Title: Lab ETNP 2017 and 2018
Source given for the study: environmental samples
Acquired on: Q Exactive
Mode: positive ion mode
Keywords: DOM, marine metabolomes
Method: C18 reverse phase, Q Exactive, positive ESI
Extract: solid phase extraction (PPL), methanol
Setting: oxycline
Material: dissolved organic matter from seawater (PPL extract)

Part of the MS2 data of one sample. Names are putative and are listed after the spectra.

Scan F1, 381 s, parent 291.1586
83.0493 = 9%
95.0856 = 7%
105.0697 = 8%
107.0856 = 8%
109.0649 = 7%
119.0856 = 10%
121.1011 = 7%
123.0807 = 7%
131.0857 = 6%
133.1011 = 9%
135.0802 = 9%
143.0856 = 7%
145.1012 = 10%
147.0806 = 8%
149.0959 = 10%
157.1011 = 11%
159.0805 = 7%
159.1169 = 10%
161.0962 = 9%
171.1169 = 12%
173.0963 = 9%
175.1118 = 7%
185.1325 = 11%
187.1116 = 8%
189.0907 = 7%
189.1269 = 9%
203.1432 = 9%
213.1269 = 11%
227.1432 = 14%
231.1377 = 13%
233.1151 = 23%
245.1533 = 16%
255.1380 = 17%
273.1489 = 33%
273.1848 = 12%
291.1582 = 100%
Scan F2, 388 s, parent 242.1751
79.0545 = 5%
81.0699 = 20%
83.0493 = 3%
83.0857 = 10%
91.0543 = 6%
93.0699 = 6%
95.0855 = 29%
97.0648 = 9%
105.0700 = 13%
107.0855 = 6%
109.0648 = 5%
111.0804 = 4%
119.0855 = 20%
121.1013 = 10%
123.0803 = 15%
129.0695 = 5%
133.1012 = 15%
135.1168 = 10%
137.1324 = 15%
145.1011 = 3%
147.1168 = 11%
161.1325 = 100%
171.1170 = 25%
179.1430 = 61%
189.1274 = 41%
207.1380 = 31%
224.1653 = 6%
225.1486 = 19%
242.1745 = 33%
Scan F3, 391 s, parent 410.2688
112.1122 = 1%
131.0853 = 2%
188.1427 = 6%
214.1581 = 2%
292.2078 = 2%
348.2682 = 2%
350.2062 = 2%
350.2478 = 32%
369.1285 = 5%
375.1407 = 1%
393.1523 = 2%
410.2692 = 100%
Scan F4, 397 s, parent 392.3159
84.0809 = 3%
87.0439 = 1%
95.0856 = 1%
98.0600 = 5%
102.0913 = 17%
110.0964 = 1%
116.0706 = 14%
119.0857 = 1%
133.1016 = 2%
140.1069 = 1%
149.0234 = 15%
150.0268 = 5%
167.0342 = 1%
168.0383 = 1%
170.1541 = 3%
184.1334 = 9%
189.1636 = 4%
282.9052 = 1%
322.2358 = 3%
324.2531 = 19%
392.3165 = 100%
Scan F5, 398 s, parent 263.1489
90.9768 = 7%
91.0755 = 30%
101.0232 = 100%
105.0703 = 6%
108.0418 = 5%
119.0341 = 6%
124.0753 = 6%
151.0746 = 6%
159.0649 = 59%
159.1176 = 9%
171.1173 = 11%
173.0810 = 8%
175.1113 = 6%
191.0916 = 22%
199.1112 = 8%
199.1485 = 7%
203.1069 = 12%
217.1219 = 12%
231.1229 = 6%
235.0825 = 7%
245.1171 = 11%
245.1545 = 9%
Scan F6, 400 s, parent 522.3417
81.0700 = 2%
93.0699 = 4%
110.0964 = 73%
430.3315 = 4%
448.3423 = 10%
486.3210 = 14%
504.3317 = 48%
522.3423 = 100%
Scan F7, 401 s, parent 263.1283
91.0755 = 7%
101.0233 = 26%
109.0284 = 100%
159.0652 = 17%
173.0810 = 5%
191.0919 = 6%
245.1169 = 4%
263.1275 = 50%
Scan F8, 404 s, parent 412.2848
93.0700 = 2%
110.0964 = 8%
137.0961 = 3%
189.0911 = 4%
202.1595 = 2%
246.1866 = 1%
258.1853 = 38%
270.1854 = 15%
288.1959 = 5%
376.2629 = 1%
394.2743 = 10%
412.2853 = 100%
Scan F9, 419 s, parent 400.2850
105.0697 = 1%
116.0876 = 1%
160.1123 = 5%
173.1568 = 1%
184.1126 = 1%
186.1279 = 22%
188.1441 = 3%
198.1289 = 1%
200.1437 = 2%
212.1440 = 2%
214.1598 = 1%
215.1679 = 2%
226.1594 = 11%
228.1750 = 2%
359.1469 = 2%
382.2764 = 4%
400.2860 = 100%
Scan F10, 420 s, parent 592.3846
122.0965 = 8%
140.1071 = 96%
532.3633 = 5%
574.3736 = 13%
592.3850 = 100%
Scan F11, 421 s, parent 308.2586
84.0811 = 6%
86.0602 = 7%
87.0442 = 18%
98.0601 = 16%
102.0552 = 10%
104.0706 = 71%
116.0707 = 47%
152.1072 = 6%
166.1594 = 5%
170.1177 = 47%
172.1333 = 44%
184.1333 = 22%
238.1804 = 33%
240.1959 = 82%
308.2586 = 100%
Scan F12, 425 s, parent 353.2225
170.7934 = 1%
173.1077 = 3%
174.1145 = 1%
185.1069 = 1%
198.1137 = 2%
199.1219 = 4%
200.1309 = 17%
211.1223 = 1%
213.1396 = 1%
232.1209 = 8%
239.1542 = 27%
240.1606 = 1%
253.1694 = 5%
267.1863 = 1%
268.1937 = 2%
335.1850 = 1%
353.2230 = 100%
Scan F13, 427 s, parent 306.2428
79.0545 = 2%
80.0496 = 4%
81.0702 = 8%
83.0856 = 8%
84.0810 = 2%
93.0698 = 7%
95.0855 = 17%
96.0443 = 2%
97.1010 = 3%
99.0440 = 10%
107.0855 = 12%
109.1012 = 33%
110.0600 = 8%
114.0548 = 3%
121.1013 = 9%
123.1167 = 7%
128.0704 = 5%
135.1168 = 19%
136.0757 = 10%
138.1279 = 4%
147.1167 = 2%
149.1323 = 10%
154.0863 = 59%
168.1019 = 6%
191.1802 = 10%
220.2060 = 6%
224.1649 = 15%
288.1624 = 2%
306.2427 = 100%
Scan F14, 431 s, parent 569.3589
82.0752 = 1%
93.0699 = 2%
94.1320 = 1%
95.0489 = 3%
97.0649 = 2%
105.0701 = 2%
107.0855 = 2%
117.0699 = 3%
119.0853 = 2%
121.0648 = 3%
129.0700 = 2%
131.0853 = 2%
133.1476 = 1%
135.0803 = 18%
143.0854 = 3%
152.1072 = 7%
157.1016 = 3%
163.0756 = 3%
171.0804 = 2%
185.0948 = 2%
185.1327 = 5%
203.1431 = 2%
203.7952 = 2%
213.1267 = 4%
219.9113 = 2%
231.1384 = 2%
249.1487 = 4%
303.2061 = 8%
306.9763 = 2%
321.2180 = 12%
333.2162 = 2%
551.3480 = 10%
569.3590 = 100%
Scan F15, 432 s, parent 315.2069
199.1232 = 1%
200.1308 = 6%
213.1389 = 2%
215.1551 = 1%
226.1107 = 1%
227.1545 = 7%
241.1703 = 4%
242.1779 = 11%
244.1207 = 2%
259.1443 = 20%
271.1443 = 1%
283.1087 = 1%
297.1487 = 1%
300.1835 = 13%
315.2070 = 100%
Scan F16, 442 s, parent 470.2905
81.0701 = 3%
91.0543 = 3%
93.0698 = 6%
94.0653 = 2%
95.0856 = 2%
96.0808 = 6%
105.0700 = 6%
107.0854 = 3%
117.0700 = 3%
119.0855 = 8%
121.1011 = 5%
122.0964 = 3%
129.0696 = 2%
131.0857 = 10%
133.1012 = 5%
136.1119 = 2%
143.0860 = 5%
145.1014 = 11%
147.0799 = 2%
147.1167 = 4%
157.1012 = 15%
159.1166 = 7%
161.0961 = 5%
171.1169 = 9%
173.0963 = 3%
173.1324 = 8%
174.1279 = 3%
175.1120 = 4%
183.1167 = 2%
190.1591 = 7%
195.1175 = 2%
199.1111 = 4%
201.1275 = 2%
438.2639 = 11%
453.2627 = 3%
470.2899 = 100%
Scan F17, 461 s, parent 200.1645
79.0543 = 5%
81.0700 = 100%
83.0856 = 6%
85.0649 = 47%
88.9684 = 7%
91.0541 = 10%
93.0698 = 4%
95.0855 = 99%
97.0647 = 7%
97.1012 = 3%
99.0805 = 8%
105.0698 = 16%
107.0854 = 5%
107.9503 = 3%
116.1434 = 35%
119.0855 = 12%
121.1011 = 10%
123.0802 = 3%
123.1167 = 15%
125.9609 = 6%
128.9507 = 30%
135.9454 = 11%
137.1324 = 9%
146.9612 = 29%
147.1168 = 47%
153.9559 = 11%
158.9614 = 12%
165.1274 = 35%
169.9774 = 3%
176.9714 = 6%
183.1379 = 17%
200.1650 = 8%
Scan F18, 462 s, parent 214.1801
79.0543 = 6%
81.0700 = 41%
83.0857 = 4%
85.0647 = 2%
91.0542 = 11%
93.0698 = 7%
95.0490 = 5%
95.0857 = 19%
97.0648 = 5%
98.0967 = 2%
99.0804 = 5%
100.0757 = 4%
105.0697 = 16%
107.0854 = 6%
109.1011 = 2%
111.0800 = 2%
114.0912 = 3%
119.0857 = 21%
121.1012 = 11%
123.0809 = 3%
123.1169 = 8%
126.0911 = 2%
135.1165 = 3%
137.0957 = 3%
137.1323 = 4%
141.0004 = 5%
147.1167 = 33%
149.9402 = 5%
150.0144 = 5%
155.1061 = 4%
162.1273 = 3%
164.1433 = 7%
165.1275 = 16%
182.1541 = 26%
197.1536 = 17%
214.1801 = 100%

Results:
F1 (291.1586): Ion formula C17H23O4+; adduct and structure open. (p = 0.99).
Fragment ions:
83.0493 = C5H7O+
95.0856 = C7H11+
105.0697 = C8H9+
107.0856 = C8H11+
109.0649 = C7H9O+
119.0856 = C9H11+
121.1011 = C9H13+
123.0807 = C8H11O+
131.0857 = C10H11+
133.1011 = C10H13+
135.0802 = C9H11O+
143.0856 = C11H11+
145.1012 = C11H13+
147.0806 = C10H11O+
149.0959 = C10H13O+
157.1011 = C12H13+
159.0805 = C11H11O+
159.1169 = C12H15+
161.0962 = C11H13O+
171.1169 = C13H15+
173.0963 = C12H13O+
175.1118 = C12H15O+
185.1325 = C14H17+
187.1116 = C13H15O+
189.0907 = C12H13O2+
189.1269 = C13H17O+
203.1432 = C14H19O+
213.1269 = C15H17O+
227.1432 = C16H19O+
231.1377 = C15H19O2+
245.1533 = C16H21O2+
255.1380 = C17H19O2+
273.1489 = C17H21O3+
291.1582 = C17H23O4+ precursor
F2 (242.1751): Ion formula C13H24NO3+; adduct and structure open. (p = 0.99).
Fragment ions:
79.0545 = C6H7+
81.0699 = C6H9+
83.0857 = C6H11+
91.0543 = C7H7+
93.0699 = C7H9+
95.0855 = C7H11+
97.0648 = C6H9O+
105.0700 = C8H9+
107.0855 = C8H11+
109.0648 = C7H9O+
111.0804 = C7H11O+
119.0855 = C9H11+
121.1013 = C9H13+
123.0803 = C8H11O+
129.0695 = C10H9+
133.1012 = C10H13+
135.1168 = C10H15+
137.1324 = C10H17+
147.1168 = C11H15+
161.1325 = C12H17+
171.1170 = C13H15+
179.1430 = C12H19O+
189.1274 = C13H17O+
207.1380 = C13H19O2+
224.1653 = C13H22NO2+
225.1486 = C13H21O3+
242.1745 = C13H24NO3+ precursor
F3 (410.2688): Ion formula C26H36NO3+; adduct and structure open. (p = 0.98).
Fragment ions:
131.0853 = C10H11+
188.1427 = C13H18N+
214.1581 = C15H20N+
348.2682 = C25H34N+
350.2478 = C24H32NO+
410.2692 = C26H36NO3+ precursor
F4 (392.3159): Ion formula C24H42NO3+; adduct and structure open. (p = 0.97).
Fragment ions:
84.0809 = C5H10N+
87.0439 = C4H7O2+
95.0856 = C7H11+
98.0600 = C5H8NO+
102.0913 = C5H12NO+
110.0964 = C7H12N+
116.0706 = C5H10NO2+
119.0857 = C9H11+
133.1016 = C10H13+
140.1069 = C8H14NO+
149.0234 = C8H5O3+
170.1541 = C10H20NO+
184.1334 = C10H18NO2+
189.1636 = C14H21+
324.2531 = C19H34NO3+
392.3165 = C24H42NO3+ precursor
F5 (263.1489): Ion C12H23O6+, likely [M+H]+ of C12H22O6; structure open. (p = 0.95).
Fragment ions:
91.0755 = C4H11O2+
101.0232 = C4H5O3+
105.0703 = C8H9+
119.0341 = C4H7O4+
151.0746 = C9H11O2+
159.0649 = C7H11O4+
173.0810 = C8H13O4+
191.0916 = C8H15O5+
231.1229 = C11H19O5+
Structure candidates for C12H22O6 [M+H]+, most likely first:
bis(2-methoxypropyl) butanedioate, COC(C)COC(=O)CCC(=O)OCC(C)OC: 0.09
bis(3-methoxypropyl) butanedioate, COCCCOC(=O)CCC(=O)OCCCOC (in silico): 0.06
bis(1-methoxypropan-2-yl) butanedioate, COCC(C)OC(=O)CCC(=O)OC(C)COC (in silico): 0.03
none of these: 0.82
F6 (522.3417): Ion C29H48NO7+, likely [M+H]+ of C29H47NO7; structure open.
Fragment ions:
93.0699 = C7H9+
110.0964 = C7H12N+
430.3315 = C27H44NO3+
448.3423 = C27H46NO4+
486.3210 = C29H44NO5+
504.3317 = C29H46NO6+
522.3423 = C29H48NO7+ precursor
F7 (263.1283): Ion formula C15H19O4+; adduct and structure open. (p = 0.97).
Fragment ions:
91.0755 = C4H11O2+
101.0233 = C4H5O3+
109.0284 = C6H5O2+
159.0652 = C7H11O4+
173.0810 = C8H13O4+
263.1275 = C15H19O4+ precursor
F8 (412.2848): Ion formula C26H38NO3+; adduct and structure open. (p = 1.00).
Fragment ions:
93.0700 = C7H9+
110.0964 = C7H12N+
137.0961 = C9H13O+
189.0911 = C12H13O2+
202.1595 = C14H20N+
258.1853 = C17H24NO+
270.1854 = C18H24NO+
288.1959 = C18H26NO2+
394.2743 = C26H36NO2+
412.2853 = C26H38NO3+ precursor
F9 (400.2850): Ion formula probably C25H38NO3+. (p = 0.64).
Fragment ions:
160.1123 = C11H14N+
184.1126 = C13H14N+
186.1279 = C13H16N+
188.1441 = C13H18N+
200.1437 = C14H18N+
212.1440 = C15H18N+
214.1598 = C15H20N+
226.1594 = C16H20N+
228.1750 = C16H22N+
400.2860 = C25H38NO3+ precursor
F10 (592.3846): Ion formula C33H54NO8+; adduct and structure open.
Fragment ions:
122.0965 = C8H12N+
140.1071 = C8H14NO+
532.3633 = C31H50NO6+
574.3736 = C33H52NO7+
592.3850 = C33H54NO8+ precursor
F11 (308.2586): Ion formula C19H34NO2+; adduct and structure open. (p = 1.00).
Fragment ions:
84.0811 = C5H10N+
86.0602 = C4H8NO+
87.0442 = C4H7O2+
98.0601 = C5H8NO+
102.0552 = C4H8NO2+
104.0706 = C4H10NO2+
116.0707 = C5H10NO2+
152.1072 = C9H14NO+
166.1594 = C11H20N+
170.1177 = C9H16NO2+
172.1333 = C9H18NO2+
184.1333 = C10H18NO2+
238.1804 = C14H24NO2+
240.1959 = C14H26NO2+
308.2586 = C19H34NO2+ precursor
F12 (353.2225): Ion formula C22H29N2O2+; adduct and structure open. (p = 0.93).
Fragment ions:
173.1077 = C11H13N2+
200.1309 = C13H16N2+•
211.1223 = C14H15N2+
213.1396 = C14H17N2+
232.1209 = C13H16N2O2+•
239.1542 = C16H19N2+
253.1694 = C17H21N2+
267.1863 = C18H23N2+
353.2230 = C22H29N2O2+ precursor
F13 (306.2428): Ion formula C19H32NO2+; adduct and structure open. (p = 1.00).
Fragment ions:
79.0545 = C6H7+
80.0496 = C5H6N+
81.0702 = C6H9+
83.0856 = C6H11+
93.0698 = C7H9+
95.0855 = C7H11+
97.1010 = C7H13+
99.0440 = C5H7O2+
107.0855 = C8H11+
109.1012 = C8H13+
110.0600 = C6H8NO+
114.0548 = C5H8NO2+
121.1013 = C9H13+
123.1167 = C9H15+
128.0704 = C6H10NO2+
135.1168 = C10H15+
136.0757 = C8H10NO+
138.1279 = C9H16N+
149.1323 = C11H17+
154.0863 = C8H12NO2+
168.1019 = C9H14NO2+
191.1802 = C14H23+
220.2060 = C15H26N+
224.1649 = C13H22NO2+
306.2427 = C19H32NO2+ precursor
F14 (569.3589): Ion formula C33H49N2O6+; adduct and structure open. (p = 0.99).
Fragment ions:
93.0699 = C7H9+
95.0489 = C6H7O+
97.0649 = C6H9O+
105.0701 = C8H9+
107.0855 = C8H11+
117.0699 = C9H9+
119.0853 = C9H11+
121.0648 = C8H9O+
129.0700 = C10H9+
131.0853 = C10H11+
135.0803 = C9H11O+
143.0854 = C11H11+
152.1072 = C9H14NO+
157.1016 = C12H13+
163.0756 = C10H11O2+
171.0804 = C12H11O+
185.1327 = C14H17+
203.1431 = C14H19O+
213.1267 = C15H17O+
231.1384 = C15H19O2+
249.1487 = C15H21O3+
303.2061 = C18H27N2O2+
321.2180 = C18H29N2O3+
333.2162 = C19H29N2O3+
551.3480 = C33H47N2O5+
569.3590 = C33H49N2O6+ precursor
F15 (315.2069): Ion formula C19H27N2O2+; adduct and structure open. (p = 0.99).
Fragment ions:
199.1232 = C13H15N2+
200.1308 = C13H16N2+•
213.1389 = C14H17N2+
215.1551 = C14H19N2+
227.1545 = C15H19N2+
241.1703 = C16H21N2+
242.1779 = C16H22N2+•
259.1443 = C15H19N2O2+
271.1443 = C16H19N2O2+
300.1835 = C18H24N2O2+•
315.2070 = C19H27N2O2+ precursor
F16 (470.2905): Ion formula C28H40NO5+; adduct and structure open. (p = 0.99).
Fragment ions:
81.0701 = C6H9+
91.0543 = C7H7+
93.0698 = C7H9+
94.0653 = C6H8N+
95.0856 = C7H11+
96.0808 = C6H10N+
105.0700 = C8H9+
107.0854 = C8H11+
117.0700 = C9H9+
119.0855 = C9H11+
121.1011 = C9H13+
122.0964 = C8H12N+
129.0696 = C10H9+
131.0857 = C10H11+
133.1012 = C10H13+
136.1119 = C9H14N+
143.0860 = C11H11+
145.1014 = C11H13+
147.0799 = C10H11O+
147.1167 = C11H15+
157.1012 = C12H13+
159.1166 = C12H15+
161.0961 = C11H13O+
171.1169 = C13H15+
173.0963 = C12H13O+
173.1324 = C13H17+
174.1279 = C12H16N+
175.1120 = C12H15O+
183.1167 = C14H15+
190.1591 = C13H20N+
195.1175 = C15H15+
199.1111 = C14H15O+
201.1275 = C14H17O+
438.2639 = C27H36NO4+
453.2627 = C28H37O5+
470.2899 = C28H40NO5+ precursor
F17 (200.1645): Ion formula C11H22NO2+; adduct and structure open. (p = 0.96).
Fragment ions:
79.0543 = C6H7+
81.0700 = C6H9+
83.0856 = C6H11+
85.0649 = C5H9O+
91.0541 = C7H7+
93.0698 = C7H9+
95.0855 = C7H11+
97.0647 = C6H9O+
99.0805 = C6H11O+
105.0698 = C8H9+
107.0854 = C8H11+
116.1434 = C7H18N+
119.0855 = C9H11+
121.1011 = C9H13+
123.1167 = C9H15+
137.1324 = C10H17+
147.1168 = C11H15+
165.1274 = C11H17O+
183.1379 = C11H19O2+
200.1650 = C11H22NO2+ precursor
F18 (214.1801): Ion formula C12H24NO2+; adduct and structure open. (p = 1.00).
Fragment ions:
79.0543 = C6H7+
81.0700 = C6H9+
83.0857 = C6H11+
85.0647 = C5H9O+
91.0542 = C7H7+
93.0698 = C7H9+
95.0490 = C6H7O+
95.0857 = C7H11+
97.0648 = C6H9O+
98.0967 = C6H12N+
99.0804 = C6H11O+
100.0757 = C5H10NO+
105.0697 = C8H9+
107.0854 = C8H11+
109.1011 = C8H13+
111.0800 = C7H11O+
114.0912 = C6H12NO+
119.0857 = C9H11+
121.1012 = C9H13+
123.1169 = C9H15+
126.0911 = C7H12NO+
135.1165 = C10H15+
137.0957 = C9H13O+
137.1323 = C10H17+
147.1167 = C11H15+
155.1061 = C9H15O2+
162.1273 = C11H16N+
164.1433 = C11H18N+
165.1275 = C11H17O+
182.1541 = C11H20NO+
197.1536 = C12H21O2+
214.1801 = C12H24NO2+ precursor
